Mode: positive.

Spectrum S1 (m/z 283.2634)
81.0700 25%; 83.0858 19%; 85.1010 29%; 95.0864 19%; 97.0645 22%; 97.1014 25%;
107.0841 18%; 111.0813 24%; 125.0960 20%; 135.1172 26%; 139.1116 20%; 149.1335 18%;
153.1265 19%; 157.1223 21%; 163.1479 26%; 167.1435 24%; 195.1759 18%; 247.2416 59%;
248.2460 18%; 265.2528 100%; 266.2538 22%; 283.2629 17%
The ion is C18H35O2+. Elutes at 391 s.
Peak formulas, by exact mass: 283.2629 = C18H35O2+ precursor; 265.2528 = C18H33O+ (loss of H2O); 247.2416 = C18H31+ (loss of 2 H2O); 167.1435 = C11H19O+ (loss of C7H16O); 157.1223 = C9H17O2+ (loss of C9H18); 153.1265 = C10H17O+ (loss of C8H18O); 139.1116 = C9H15O+ (loss of C9H20O); 135.1172 = C10H15+ (loss of C8H20O2); 125.0960 = C8H13O+ (loss of C10H22O); 97.1014 = C7H13+ (loss of C11H22O2); 97.0645 = C6H9O+ (loss of C12H26O); 85.1010 = C6H13+ (loss of C12H22O2); 83.0858 = C6H11+; 81.0700 = C6H9+

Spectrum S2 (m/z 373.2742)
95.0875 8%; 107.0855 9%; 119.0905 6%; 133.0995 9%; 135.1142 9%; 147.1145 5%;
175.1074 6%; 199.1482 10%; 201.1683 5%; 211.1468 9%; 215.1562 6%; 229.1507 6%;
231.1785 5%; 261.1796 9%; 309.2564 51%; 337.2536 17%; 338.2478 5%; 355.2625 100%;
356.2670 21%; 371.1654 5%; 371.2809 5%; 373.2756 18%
The ion is C24H37O3+. Elutes at 399 s.
Peak formulas, by exact mass: 373.2756 = C24H37O3+ precursor; 355.2625 = C24H35O2+ (loss of H2O); 337.2536 = C24H33O+ (loss of 2 H2O); 309.2564 = C23H33+ (loss of CH2O2 + H2O); 211.1468 = C16H19+ (loss of C8H18O3); 199.1482 = C15H19+ (loss of C9H18O3); 107.0855 = C8H11+

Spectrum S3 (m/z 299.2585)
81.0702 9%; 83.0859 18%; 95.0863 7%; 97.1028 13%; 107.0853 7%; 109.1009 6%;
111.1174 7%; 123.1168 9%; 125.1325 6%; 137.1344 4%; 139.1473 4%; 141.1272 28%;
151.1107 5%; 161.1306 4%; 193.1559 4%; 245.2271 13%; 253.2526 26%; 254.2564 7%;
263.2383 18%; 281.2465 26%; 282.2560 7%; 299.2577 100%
The ion is C18H35O3+. Elutes at 400 s.
Peak formulas, by exact mass: 299.2577 = C18H35O3+ precursor; 281.2465 = C18H33O2+ (loss of H2O); 253.2526 = C17H33O+ (loss of CH2O2); 245.2271 = C18H29+ (loss of 3 H2O); 151.1107 = C10H15O+ (loss of C8H20O2); 141.1272 = C9H17O+ (loss of C9H18O2); 139.1473 = C10H19+ (loss of C8H16O3); 125.1325 = C9H17+ (loss of C9H18O3); 123.1168 = C9H15+ (loss of C9H20O3); 111.1174 = C8H15+ (loss of C10H20O3); 109.1009 = C8H13+ (loss of C10H22O3); 107.0853 = C8H11+ (loss of C10H24O3); 95.0863 = C7H11+; 83.0859 = C6H11+; 81.0702 = C6H9+

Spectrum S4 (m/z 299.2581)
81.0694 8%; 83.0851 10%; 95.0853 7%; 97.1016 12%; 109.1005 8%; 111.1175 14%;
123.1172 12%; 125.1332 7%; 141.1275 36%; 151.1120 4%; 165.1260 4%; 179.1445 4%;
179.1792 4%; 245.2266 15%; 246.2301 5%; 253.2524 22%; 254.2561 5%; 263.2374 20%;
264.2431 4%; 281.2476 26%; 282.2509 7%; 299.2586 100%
The ion is C18H35O3+. Elutes at 401 s.
Peak formulas, by exact mass: 299.2586 = C18H35O3+ precursor; 281.2476 = C18H33O2+ (loss of H2O); 263.2374 = C18H31O+ (loss of 2 H2O); 253.2524 = C17H33O+ (loss of CH2O2); 245.2266 = C18H29+ (loss of 3 H2O); 179.1792 = C13H23+ (loss of C5H12O3); 151.1120 = C10H15O+ (loss of C8H20O2); 141.1275 = C9H17O+ (loss of C9H18O2); 125.1332 = C9H17+ (loss of C9H18O3); 123.1172 = C9H15+ (loss of C9H20O3); 111.1175 = C8H15+ (loss of C10H20O3); 109.1005 = C8H13+ (loss of C10H22O3); 97.1016 = C7H13+; 95.0853 = C7H11+; 83.0851 = C6H11+; 81.0694 = C6H9+

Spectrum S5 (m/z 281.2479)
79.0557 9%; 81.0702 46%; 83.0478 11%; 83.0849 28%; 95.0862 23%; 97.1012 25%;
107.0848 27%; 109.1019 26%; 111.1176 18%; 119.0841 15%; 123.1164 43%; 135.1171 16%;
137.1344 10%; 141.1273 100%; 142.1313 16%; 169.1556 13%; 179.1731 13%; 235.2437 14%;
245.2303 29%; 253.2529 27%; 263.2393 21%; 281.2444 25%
The ion is C18H33O2+. Elutes at 403 s.
Peak formulas, by exact mass: 281.2444 = C18H33O2+ precursor; 253.2529 = C17H33O+ (loss of CO); 141.1273 = C9H17O+ (loss of C9H16O); 135.1171 = C10H15+ (loss of C8H18O2); 123.1164 = C9H15+ (loss of C9H18O2); 109.1019 = C8H13+ (loss of C10H20O2); 107.0848 = C8H11+ (loss of C10H22O2); 97.1012 = C7H13+ (loss of C11H20O2); 95.0862 = C7H11+ (loss of C11H22O2); 83.0849 = C6H11+ (loss of C12H22O2); 81.0702 = C6H9+

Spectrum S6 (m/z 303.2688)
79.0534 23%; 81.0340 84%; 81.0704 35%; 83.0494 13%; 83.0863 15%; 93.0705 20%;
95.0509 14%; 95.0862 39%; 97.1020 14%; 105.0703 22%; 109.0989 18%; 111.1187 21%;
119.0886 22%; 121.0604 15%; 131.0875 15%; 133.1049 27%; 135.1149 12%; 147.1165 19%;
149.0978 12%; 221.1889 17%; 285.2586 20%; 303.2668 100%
The ion is C21H35O+. Elutes at 443 s.
Structure candidates for C21H34O [M+H]+, most likely first: 2-[(8Z,11Z)-heptadeca-8,11-dienyl]furan, CCCCCC=CCC=CCCCCCCCc1ccco1 11%; other 89%
Peak formulas, by exact mass: 303.2668 = C21H35O+ precursor; 285.2586 = C21H33+ (loss of H2O); 221.1889 = C15H25O+ (loss of C6H10); 147.1165 = C11H15+ (loss of C10H20O); 105.0703 = C8H9+ (loss of C13H26O); 97.1020 = C7H13+; 95.0862 = C7H11+; 93.0705 = C7H9+; 83.0863 = C6H11+; 83.0494 = C5H7O+; 81.0704 = C6H9+; 81.0340 = C5H5O+; 79.0534 = C6H7+

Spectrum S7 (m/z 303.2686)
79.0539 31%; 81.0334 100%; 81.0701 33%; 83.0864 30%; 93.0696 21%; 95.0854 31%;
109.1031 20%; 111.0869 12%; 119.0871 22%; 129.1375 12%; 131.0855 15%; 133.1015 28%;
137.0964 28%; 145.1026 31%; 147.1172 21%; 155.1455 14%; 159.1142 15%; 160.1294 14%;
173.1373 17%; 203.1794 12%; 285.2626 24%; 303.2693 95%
The ion is C21H35O+. Elutes at 444 s.
Structure candidates for C21H34O [M+H]+, most likely first: CCC1CCC2C3CCC4CCCC(=O)C4(C)C3CCC12C 4%; CCC1CCC2C3CCC4CC(=O)CCC4(C)C3CCC12C 4%; CCC12CCC(C)CC1CCC1C3CCC(=O)C3(C)CCC12 3%; 3beta-Hydroxypregn-5-ene, CCC1CCC2C3CC=C4CC(O)CCC4(C)C3CCC12C 3%; other 86%
Peak formulas, by exact mass: 303.2693 = C21H35O+ precursor; 203.1794 = C15H23+ (loss of C6H12O); 147.1172 = C11H15+ (loss of C10H20O); 137.0964 = C9H13O+ (loss of C12H22); 131.0855 = C10H11+ (loss of C11H24O); 95.0854 = C7H11+; 93.0696 = C7H9+; 83.0864 = C6H11+; 81.0701 = C6H9+; 81.0334 = C5H5O+; 79.0539 = C6H7+

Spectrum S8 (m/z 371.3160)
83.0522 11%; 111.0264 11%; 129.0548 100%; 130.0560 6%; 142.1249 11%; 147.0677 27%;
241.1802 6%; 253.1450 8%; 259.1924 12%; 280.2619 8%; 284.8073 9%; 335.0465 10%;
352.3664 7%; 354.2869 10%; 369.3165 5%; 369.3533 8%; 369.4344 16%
The ion is C22H43O4+. Elutes at 505 s.
Peak formulas, by exact mass: 241.1802 = C14H25O3+ (loss of C8H18O); 129.0548 = C6H9O3+

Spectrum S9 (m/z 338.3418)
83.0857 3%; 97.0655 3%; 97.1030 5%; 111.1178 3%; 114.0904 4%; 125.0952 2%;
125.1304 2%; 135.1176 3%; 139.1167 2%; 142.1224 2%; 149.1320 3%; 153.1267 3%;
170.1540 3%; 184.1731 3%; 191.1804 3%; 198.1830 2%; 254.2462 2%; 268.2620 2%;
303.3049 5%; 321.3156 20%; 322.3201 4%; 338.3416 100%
C22H44NO+; most likely C22H43NO as [M+H]+. No structure assigned. Class: Fatty Acyls. Elutes at 505 s.
Peak formulas, by exact mass: 338.3416 = C22H44NO+ precursor; 321.3156 = C22H41O+ (loss of NH3); 303.3049 = C22H39+ (loss of H2O + NH3); 268.2620 = C17H34NO+ (loss of C5H10); 254.2462 = C16H32NO+ (loss of C6H12); 170.1540 = C10H20NO+ (loss of C12H24); 153.1267 = C10H17O+ (loss of C12H27N); 149.1320 = C11H17+ (loss of C11H27NO); 142.1224 = C8H16NO+ (loss of C14H28); 135.1176 = C10H15+; 125.0952 = C8H13O+; 114.0904 = C6H12NO+; 97.0655 = C6H9O+; 83.0857 = C6H11+

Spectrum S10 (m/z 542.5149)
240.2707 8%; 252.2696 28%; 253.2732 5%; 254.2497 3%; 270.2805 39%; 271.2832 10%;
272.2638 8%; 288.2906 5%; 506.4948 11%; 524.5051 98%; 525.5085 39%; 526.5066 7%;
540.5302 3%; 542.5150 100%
C33H68NO4+; most likely C33H67NO4 as [M+H]+. No structure assigned. Elutes at 565 s.
Peak formulas, by exact mass: 542.5150 = C33H68NO4+ precursor; 524.5051 = C33H66NO3+ (loss of H2O); 506.4948 = C33H64NO2+ (loss of 2 H2O); 288.2906 = C17H38NO2+; 252.2696 = C17H34N+

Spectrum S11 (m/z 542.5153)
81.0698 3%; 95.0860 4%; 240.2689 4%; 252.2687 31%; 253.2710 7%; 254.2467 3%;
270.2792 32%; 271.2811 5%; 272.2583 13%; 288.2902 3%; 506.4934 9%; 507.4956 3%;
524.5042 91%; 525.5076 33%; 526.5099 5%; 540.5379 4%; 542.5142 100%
C33H68NO4+; most likely C33H67NO4 as [M+H]+. No structure assigned. Elutes at 567 s.
Peak formulas, by exact mass: 542.5142 = C33H68NO4+ precursor; 524.5042 = C33H66NO3+ (loss of H2O); 506.4934 = C33H64NO2+ (loss of 2 H2O); 272.2583 = C16H34NO2+; 270.2792 = C17H36NO+; 252.2687 = C17H34N+; 95.0860 = C7H11+

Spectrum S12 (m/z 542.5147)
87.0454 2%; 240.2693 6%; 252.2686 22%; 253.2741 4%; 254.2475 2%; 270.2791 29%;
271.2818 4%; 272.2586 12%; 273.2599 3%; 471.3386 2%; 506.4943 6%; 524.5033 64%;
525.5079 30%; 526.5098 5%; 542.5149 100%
C33H68NO4+; most likely C33H67NO4 as [M+H]+. No structure assigned. Elutes at 568 s.
Peak formulas, by exact mass: 542.5149 = C33H68NO4+ precursor; 524.5033 = C33H66NO3+ (loss of H2O); 506.4943 = C33H64NO2+ (loss of 2 H2O); 272.2586 = C16H34NO2+; 270.2791 = C17H36NO+; 252.2686 = C17H34N+; 240.2693 = C16H34N+

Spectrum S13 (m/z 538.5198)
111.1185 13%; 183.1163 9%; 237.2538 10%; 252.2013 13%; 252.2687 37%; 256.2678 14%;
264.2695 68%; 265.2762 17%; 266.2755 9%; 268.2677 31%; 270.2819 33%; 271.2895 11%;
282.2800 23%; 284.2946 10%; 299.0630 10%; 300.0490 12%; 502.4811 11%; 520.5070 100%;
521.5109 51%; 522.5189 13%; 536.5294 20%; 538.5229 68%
Fragments are those of a ceramide. Mass fits Cer 18:1;O2/16:0, C34H67NO3, as [M+H]+. Double-bond positions are not determined. Elutes at 595 s.
Peak formulas, by exact mass: 538.5229 = C34H68NO3+ precursor; 520.5070 = C34H66NO2+ (loss of H2O); 284.2946 = C18H38NO+; 282.2800 = C18H36NO+; 264.2695 = C18H34N+; 252.2687 = C17H34N+

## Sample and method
Sample origin: Homo sapiens
Mass spectrometer: maXis impact HD
Preparation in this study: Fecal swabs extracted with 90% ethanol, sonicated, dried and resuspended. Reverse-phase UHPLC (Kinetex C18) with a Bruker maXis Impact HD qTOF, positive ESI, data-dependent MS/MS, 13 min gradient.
Extract: 90% ethanol-water
Material: stool (fecal swab)
Method: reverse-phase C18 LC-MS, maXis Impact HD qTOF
Title: American Gut Phase 1 - Metabolomics
Repository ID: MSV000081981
